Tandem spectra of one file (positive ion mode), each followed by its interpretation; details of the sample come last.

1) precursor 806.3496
119.049 (88, C8H7O+), 145.029 (230, C9H5O2+), 147.044 (999, C9H7O2+), 175.039 (141, C10H7O3+), 177.055 (965, C10H9O3+), 203.118 (144, C12H15N2O+), 204.102 (667, C12H14NO2+), 207.065 (440, C11H11O4+), 218.118 (61, C13H16NO2+), 221.129 (74, C12H17N2O2+), 234.113 (69, C13H16NO3+), 248.127 (32), 274.191 (115, C16H24N3O+), 275.174 (70, C16H23N2O2+), 292.202 (211, C16H26N3O2+), 468.248 (194, C26H34N3O5+), 660.313 (88), 806.349 (642, C42H52N3O13+ (precursor))
Interpretation: C42H52N3O13+; most likely C42H51N3O13 as [M+H]+. No structure assigned. Estimated probability 0.91. RT 2.7 min.

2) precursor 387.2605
83.060 (156, C4H7N2+), 84.045 (56, C4H6NO+), 86.097 (999, C5H12N+), 129.066 (37), 130.087 (55, C6H12NO2+), 141.066 (46, C6H9N2O2+), 146.060 (380, C9H8NO+), 146.118 (554, C7H16NO2+), 147.044 (62, C9H7O2+), 158.126 (37), 183.149 (34), 196.145 (422, C10H18N3O+ (C8H17NO4 lost)), 197.129 (293, C10H17N2O2+ (C8H18N2O3 lost)), 204.102 (139, C12H14NO2+ (C6H21N3O3 lost)), 214.155 (225, C10H20N3O2+ (C8H15NO3 lost)), 224.140 (170, C11H18N3O2+ (C7H17NO3 lost)), 242.150 (82, C11H20N3O3+ (C7H15NO2 lost)), 306.828 (40), 369.250 (77, C18H33N4O4+ (H2O lost))
Interpretation: C18H35N4O5+; most likely C18H34N4O5 as [M+H]+. No structure assigned. Estimated probability 0.94. RT 2.7 min.

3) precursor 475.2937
86.097 (442, C5H12N+), 120.081 (999, C8H10N+), 126.054 (47), 133.086 (41), 146.185 (39), 177.055 (56, C10H9O3+), 183.150 (448, C10H19N2O+), 211.144 (598, C11H19N2O2+), 217.134 (748, C13H17N2O+), 245.128 (503, C14H17N2O2+), 260.149 (74, C12H22NO5+), 261.154 (157, C10H21N4O4+), 263.139 (189, C14H19N2O3+), 265.154 (485, C14H21N2O3+), 358.214 (242, C20H28N3O3+ (C5H11NO2 lost)), 362.209 (532, C19H28N3O4+ (C6H11NO lost)), 475.292 (771, C25H39N4O5+ (precursor))
Interpretation: C25H39N4O5+; most likely C25H38N4O5 as [M+H]+. No structure assigned. Class: Polypeptides. Estimated probability 0.99. RT 2.9 min.
Chance of each structure for C25H38N4O5 [M+H]+: 0.09 CC(C)CC(N)C(=O)N1CCCC1C(=O)NC(Cc1ccccc1)C(=O)NC(C(=O)O)C(C)C (in silico); 0.07 CCC(C)C(N)C(=O)N1CCCC1C(=O)NC(Cc1ccccc1)C(=O)NC(C(=O)O)C(C)C (in silico); 0.84 none of these

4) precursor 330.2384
86.097 (999, C5H12N+), 146.118 (551, C7H16NO2+ (C9H16N2O2 lost)), 157.134 (687, C8H17N2O+ (C8H15NO3 lost)), 185.129 (228, C9H17N2O2+ (C7H15NO2 lost)), 259.200 (55, C13H27N2O3+ (C3H5NO lost))
Interpretation: C16H32N3O4+; most likely C16H31N3O4 as [M+H]+. No structure assigned. Class: Polypeptides. Estimated probability 0.99. RT 2.8 min.

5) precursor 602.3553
86.097 (569, C5H12N+), 98.060 (284, C5H8NO+), 110.072 (30), 119.051 (33), 126.055 (276, C6H8NO2+), 136.076 (403, C8H10NO+), 183.149 (889, C10H19N2O+), 195.113 (50, C10H15N2O2+), 211.144 (680, C11H19N2O2+), 233.128 (711, C13H17N2O2+), 261.123 (344, C14H17N2O3+), 263.139 (31), 279.134 (112, C14H19N2O4+), 295.164 (214, C15H23N2O4+), 308.196 (58, C16H26N3O3+), 358.175 (42, C19H24N3O4+), 376.187 (111, C19H26N3O5+), 392.218 (435, C20H30N3O5+), 443.266 (58), 471.258 (126, C25H35N4O5+ (C6H13NO2 lost)), 489.270 (999, C25H37N4O6+ (C6H11NO lost)), 584.343 (35), 602.358 (227, C31H48N5O7+ (precursor))
Interpretation: C31H48N5O7+; most likely C31H47N5O7 as [M+H]+. No structure assigned. Class: Polypeptides. Estimated probability 1.00. RT 2.8 min.

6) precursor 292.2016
147.044 (339, C9H7O2+ (C7H19N3 lost)), 204.102 (999, C12H14NO2+ (C4H12N2 lost)), 221.129 (109, C12H17N2O2+ (C4H9N lost)), 275.175 (244, C16H23N2O2+ (NH3 lost)), 292.202 (375, C16H26N3O2+ (precursor))
Interpretation: Composition C16H26N3O2+; not identified further. Possibly formed in the source. Estimated probability 1.00. RT 2.5 min.

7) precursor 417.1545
145.065 (52, C10H9O+), 167.070 (999, C9H11O3+), 173.060 (222, C11H9O2+), 181.050 (230, C9H9O4+), 205.086 (39), 233.081 (95, C13H13O4+ (C9H12O4 lost)), 235.097 (46, C13H15O4+ (C9H10O4 lost)), 387.144 (165, C21H23O7+ (CH2O lost)), 417.155 (282, C22H25O8+ (precursor))
Interpretation: Composition C22H25O8+; not identified further. Class: Furanoid lignans. Estimated probability 0.99. RT 2.8 min.
Chance of each structure for C22H26O9 [M+H-H2O]+: 0.34 Ciwujiatone, COc1cc(C(=O)C2COC(c3cc(OC)c(O)c(OC)c3)C2CO)cc(OC)c1O; 0.66 none of these

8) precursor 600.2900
81.034 (56, C5H5O+), 84.081 (73, C5H10N+), 110.096 (51, C7H12N+), 111.044 (82, C6H7O2+), 119.049 (66, C8H7O+), 147.044 (906, C9H7O2+), 150.091 (522, C9H12NO+), 180.102 (527, C10H14NO2+), 198.113 (157, C10H16NO3+), 203.118 (56, C12H15N2O+), 204.102 (999, C12H14NO2+), 216.123 (185, C10H18NO4+), 234.134 (105, C10H20NO5+), 273.160 (258, C16H21N2O2+), 275.175 (230, C16H23N2O2+), 292.202 (117, C16H26N3O2+), 370.213 (215, C21H28N3O3+), 382.213 (136, C22H28N3O3+), 400.223 (177, C22H30N3O4+), 418.234 (75, C22H32N3O5+ (C9H10O4 lost)), 421.213 (63), 438.239 (151, C25H32N3O4+ (C6H10O5 lost)), 516.250 (474, C30H34N3O5+ (CH8O4 lost)), 528.249 (97, C31H34N3O5+ (H8O4 lost)), 546.260 (536, C31H36N3O6+ (3 H2O lost)), 564.271 (53, C31H38N3O7+ (2 H2O lost)), 582.282 (132, C31H40N3O8+ (H2O lost)), 600.292 (216, C31H42N3O9+ (precursor))
Interpretation: C31H42N3O9+; most likely C31H41N3O9 as [M+H]+. No structure assigned. Estimated probability 0.96. RT 2.5 min.
Chance of each structure for C31H41N3O9 [M+H]+: 0.14 O=C(C=Cc1ccc(O)cc1)NCCCN(CCCCNCC(=O)C(O)C(O)C(O)CO)C(=O)C=Cc1ccc(O)cc1 (in silico); 0.86 none of these

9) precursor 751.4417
86.097 (79, C5H12N+), 120.081 (31), 166.086 (55, C9H12NO2+), 183.150 (171, C10H19N2O+), 211.144 (221, C11H19N2O2+), 212.075 (33), 263.139 (999, C14H19N2O3+), 376.223 (913, C20H30N3O4+)
Interpretation: Composition C40H59N6O8+; not identified further. Estimated probability 0.96. RT 2.6 min.

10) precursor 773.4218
188.068 (128, C9H11NNaO2+), 233.126 (66), 251.137 (143), 285.120 (30), 398.205 (999)
Interpretation: Composition C40H58N6NaO8+; not identified further. Estimated probability 0.97. RT 2.6 min.

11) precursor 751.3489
98.060 (195, C5H8NO+), 104.053 (783, C4H10NS+), 106.050 (56, C3H8NO3+), 120.081 (560, C8H10N+), 126.055 (283, C6H8NO2+), 181.097 (129, C9H13N2O2+), 195.113 (72, C10H15N2O2+), 201.106 (340, C9H17N2OS+), 201.123 (53, C9H17N2O3+), 217.133 (477, C13H17N2O+), 229.101 (115), 245.128 (311, C14H17N2O2+), 263.140 (64, C14H19N2O3+), 326.154 (418), 329.149 (182), 420.018 (60), 426.206 (70), 523.255 (999), 620.305 (72), 751.352 (279, C38H51N6O8S+ (precursor))
Interpretation: C38H51N6O8S+; most likely C38H50N6O8S as [M+H]+. No structure assigned. Class: Polypeptides. Estimated probability 0.98. RT 2.8 min.
Chance of each structure for C38H50N6O8S [M+H]+: 0.20 CSCCC(N)C(=O)N1CCCC1C(=O)N1CCCC1C(=O)N1CCCC1C(=O)NC(Cc1ccccc1)C(=O)NC(Cc1ccc(O)cc1)C(=O)O (in silico); 0.80 none of these

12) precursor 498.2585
85.040 (32), 86.097 (108), 120.081 (30), 145.029 (266, C9H5O2+), 177.055 (999, C10H9O3+), 221.128 (157), 234.113 (732, C13H16NO3+), 248.128 (51), 251.139 (126), 304.202 (53), 305.185 (220, C17H25N2O3+ (C10H11NO3 lost)), 322.212 (732, C17H28N3O3+ (C10H8O3 lost)), 414.203 (63), 498.260 (515, C27H36N3O6+ (precursor))
Interpretation: [M+H]+ of C27H35N3O6. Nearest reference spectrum Di-feruloyl-spermidine, COc1cc(C=CC(=O)NCCCCNCCCNC(=O)C=Cc2ccc(O)c(OC)c2)ccc1O; the fit is partial, so an isomer is as likely. Class: Benzenoids > Phenols. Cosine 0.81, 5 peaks. RT 2.5 min.

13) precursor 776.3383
119.049 (67, C8H7O+), 145.029 (74, C9H5O2+), 147.044 (999, C9H7O2+), 177.055 (440, C10H9O3+), 203.118 (66, C12H15N2O+), 204.102 (547, C12H14NO2+), 218.118 (46, C13H16NO2+), 221.129 (39), 274.191 (74, C16H24N3O+), 275.175 (54, C16H23N2O2+), 292.202 (161, C16H26N3O2+), 438.239 (57), 630.303 (57), 776.339 (464, C41H50N3O12+ (precursor))
Interpretation: C41H50N3O12+; most likely C41H49N3O12 as [M+H]+. No structure assigned. Estimated probability 0.96. RT 2.7 min.

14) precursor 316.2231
86.097 (999, C5H12N+), 143.118 (794, C7H15N2O+ (C8H15NO3 lost)), 146.118 (812, C7H16NO2+ (C8H14N2O2 lost)), 171.113 (137, C8H15N2O2+ (C7H15NO2 lost)), 213.160 (31)
Interpretation: C15H30N3O4+; most likely C15H29N3O4 as [M+H]+. No structure assigned. Estimated probability 0.99. RT 2.8 min.

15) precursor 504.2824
83.060 (41, C4H7N2+), 84.045 (56, C4H6NO+), 86.097 (47, C5H12N+), 129.066 (69, C5H9N2O2+), 141.066 (50, C6H9N2O2+), 169.134 (42, C9H17N2O+), 196.145 (221, C10H18N3O+), 197.129 (183, C10H17N2O2+), 214.155 (202, C10H20N3O2+), 224.140 (122, C11H18N3O2+), 242.150 (57, C11H20N3O3+), 263.139 (999, C14H19N2O3+), 486.272 (33)
Interpretation: C25H38N5O6+; most likely C25H37N5O6 as [M+H]+. No structure assigned. Estimated probability 0.97. RT 2.7 min.
Chance of each structure for C25H37N5O6 [M+H]+: 0.10 CC(C)CC(NC(=O)C(N)CCC(N)=O)C(=O)N1CCCC1C(=O)NC(Cc1ccccc1)C(=O)O (in silico); 0.03 CCC(C)C(NC(=O)C(N)CCC(N)=O)C(=O)N1CCCC1C(=O)NC(Cc1ccccc1)C(=O)O (in silico); 0.87 none of these

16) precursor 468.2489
86.097 (139, C5H12N+), 98.060 (39), 110.071 (437, C5H8N3+), 120.080 (34), 126.055 (39), 145.028 (265, C9H5O2+), 147.044 (558, C9H7O2+), 155.118 (37), 156.077 (119, C6H10N3O2+), 177.055 (999, C10H9O3+), 204.102 (538, C12H14NO2+), 212.128 (106, C11H18NO3+), 221.129 (48, C12H17N2O2+), 230.138 (122, C11H20NO4+), 233.128 (73, C13H17N2O2+), 234.090 (40), 234.113 (848, C13H16NO3+), 251.139 (90, C13H19N2O3+), 269.160 (47), 275.175 (183, C16H23N2O2+ (C10H11NO3 lost)), 292.202 (560, C16H26N3O2+ (C10H8O3 lost)), 304.202 (81, C17H26N3O2+ (C9H8O3 lost)), 305.185 (230, C17H25N2O3+ (C9H9NO2 lost)), 309.179 (80, C16H25N2O4+ (C10H9NO lost)), 322.213 (772, C17H28N3O3+ (C9H6O2 lost)), 449.757 (36), 451.225 (87, C26H31N2O5+ (NH3 lost)), 468.249 (970, C26H34N3O5+ (precursor))
Interpretation: Composition C26H34N3O5+; not identified further. Estimated probability 1.00. RT 2.5 min.

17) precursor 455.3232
86.097 (616, C5H12N+), 116.070 (80, C5H10NO2+), 120.081 (60, C8H10N+), 183.149 (447, C10H19N2O+), 199.181 (227, C11H23N2O+), 211.144 (362, C11H19N2O2+), 227.175 (198, C12H23N2O2+), 229.155 (999, C11H21N2O3+), 245.186 (63, C12H25N2O3+), 324.227 (100, C17H30N3O3+ (C6H13NO2 lost)), 342.241 (116), 371.197 (103), 419.216 (90), 455.323 (137, C23H43N4O5+ (precursor))
Interpretation: C23H43N4O5+; most likely C23H42N4O5 as [M+H]+. No structure assigned. Class: Polypeptides. Estimated probability 0.99. RT 2.8 min.

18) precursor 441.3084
86.097 (999, C5H12N+), 116.071 (301, C5H10NO2+), 120.081 (117, C8H10N+), 128.107 (303, C7H14NO+), 166.087 (42, C9H12NO2+), 169.134 (290, C9H17N2O+), 177.054 (169, C10H9O3+), 183.149 (955, C10H19N2O+), 185.165 (370, C10H21N2O+), 197.129 (217, C10H17N2O2+), 211.144 (915, C11H19N2O2+), 213.160 (400, C11H21N2O2+), 229.155 (260, C11H21N2O3+), 231.170 (235, C11H23N2O3+), 310.211 (114, C16H28N3O3+ (C6H13NO2 lost)), 321.180 (52), 324.228 (115, C17H30N3O3+ (C5H11NO2 lost)), 326.243 (32), 328.223 (537, C16H30N3O4+ (C6H11NO lost)), 441.308 (476, C22H41N4O5+ (precursor))
Interpretation: C22H41N4O5+; most likely C22H40N4O5 as [M+H]+. No structure assigned. Estimated probability 0.98. RT 2.6 min.

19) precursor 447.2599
86.097 (353, C5H12N+), 116.071 (681, C5H10NO2+), 120.081 (999, C8H10N+), 141.102 (39), 157.134 (545, C8H17N2O+), 169.097 (42, C8H13N2O2+), 185.129 (413, C9H17N2O2+), 188.071 (34), 191.118 (45, C11H15N2O+), 219.113 (50, C12H15N2O2+), 259.180 (33), 263.139 (578, C14H19N2O3+ (C9H16N2O2 lost)), 287.174 (83, C17H23N2O2+ (C6H12N2O3 lost)), 332.196 (73, C18H26N3O3+ (C5H9NO2 lost)), 447.258 (42, C23H35N4O5+ (precursor))
Interpretation: C23H35N4O5+; most likely C23H34N4O5 as [M+H]+. No structure assigned. Class: Polypeptides. Estimated probability 1.00. RT 2.6 min.

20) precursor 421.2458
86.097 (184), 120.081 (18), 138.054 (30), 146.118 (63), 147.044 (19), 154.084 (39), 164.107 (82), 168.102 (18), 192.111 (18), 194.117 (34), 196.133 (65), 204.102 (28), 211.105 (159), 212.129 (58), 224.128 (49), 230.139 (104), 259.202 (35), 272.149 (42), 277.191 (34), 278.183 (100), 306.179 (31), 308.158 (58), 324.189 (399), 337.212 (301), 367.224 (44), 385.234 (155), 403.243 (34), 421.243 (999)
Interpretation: No confident match or formula. RT 2.5 min.

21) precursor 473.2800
86.097 (430, C5H12N+), 98.060 (243, C5H8NO+), 126.055 (189, C6H8NO2+), 167.154 (30), 183.149 (932, C10H19N2O+), 211.144 (730, C11H19N2O2+), 229.155 (48, C11H21N2O3+), 263.139 (999, C14H19N2O3+), 360.192 (867, C19H26N3O4+ (C6H11NO lost)), 473.283 (168)
Interpretation: C25H37N4O5+; most likely C25H36N4O5 as [M+H]+. No structure assigned. Class: Polypeptides. Estimated probability 1.00. RT 2.6 min.
Chance of each structure for C25H36N4O5 [M+H]+: 0.10 CCC(C)C(N)C(=O)N1CCCC1C(=O)N1CCCC1C(=O)NC(Cc1ccccc1)C(=O)O (in silico); 0.08 CC(C)CC(N)C(=O)N1CCCC1C(=O)N1CCCC1C(=O)NC(Cc1ccccc1)C(=O)O (in silico); 0.82 none of these

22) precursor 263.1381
87.043 (27, C4H7O2+ (C10H12N2O lost)), 116.071 (29, C5H10NO2+ (C9H9NO lost)), 120.081 (108, C8H10N+ (C6H9NO3 lost)), 123.117 (35, C9H15+ (C5H4N2O3 lost)), 158.081 (117, C7H12NO3+ (C7H7N lost)), 166.087 (106, C9H12NO2+ (C5H7NO lost)), 263.139 (999, C14H19N2O3+ (precursor))
Interpretation: Ion formula probably C14H19N2O3+. Class: Carboxylic acids and derivatives. Possibly formed in the source. Estimated probability 0.74. RT 2.6 min.

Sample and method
Sample origin: Zea mays, Bacillus subtilis
Mass spectrometer: Q-Exactive
Preparation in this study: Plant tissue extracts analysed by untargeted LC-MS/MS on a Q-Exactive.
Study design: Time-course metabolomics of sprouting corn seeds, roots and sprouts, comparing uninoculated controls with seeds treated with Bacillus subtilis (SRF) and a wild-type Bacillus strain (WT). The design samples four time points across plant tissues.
Material: seed
Time: time point T1
Dataset: Corn Time Laps II
Repository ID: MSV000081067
